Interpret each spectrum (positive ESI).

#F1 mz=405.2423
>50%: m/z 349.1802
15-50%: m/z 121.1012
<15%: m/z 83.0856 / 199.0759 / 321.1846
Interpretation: Ion formula probably C27H33O3+. It comes off at 846 s.
Peaks:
  83.0856 C6H11+
  121.1012 C9H13+
  199.0759 C13H11O2+
  321.1846 C22H25O2+ (loss of C5H8O)
  349.1802 C23H25O3+ (loss of C4H8)

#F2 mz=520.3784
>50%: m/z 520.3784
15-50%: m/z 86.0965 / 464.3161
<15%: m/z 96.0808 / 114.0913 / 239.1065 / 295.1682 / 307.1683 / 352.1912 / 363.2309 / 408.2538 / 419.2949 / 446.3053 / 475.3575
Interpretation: Ion formula probably C34H50NO3+. It comes off at 866 s.
Peaks:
  86.0965 C5H12N+
  96.0808 C6H10N+
  114.0913 C6H12NO+
  239.1065 C16H15O2+
  295.1682 C20H23O2+
  307.1683 C21H23O2+
  352.1912 C22H26NO3+
  363.2309 C25H31O2+
  408.2538 C26H34NO3+
  419.2949 C29H39O2+
  446.3053 C30H40NO2+ (loss of C4H10O)
  464.3161 C30H42NO3+ (loss of C4H8)
  475.3575 C33H47O2+ (loss of CH3NO)
  520.3784 C34H50NO3+ (precursor)

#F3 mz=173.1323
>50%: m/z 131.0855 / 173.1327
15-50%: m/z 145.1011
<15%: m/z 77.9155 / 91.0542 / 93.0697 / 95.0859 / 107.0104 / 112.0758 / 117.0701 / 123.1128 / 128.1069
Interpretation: Ion formula C13H17+; adduct and structure open. It comes off at 874 s.
Peaks:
  91.0542 C7H7+ (loss of C6H10)
  93.0697 C7H9+ (loss of C6H8)
  95.0859 C7H11+ (loss of C6H6)
  117.0701 C9H9+ (loss of C4H8)
  131.0855 C10H11+ (loss of C3H6)
  145.1011 C11H13+ (loss of C2H4)
  173.1327 C13H17+ (precursor)
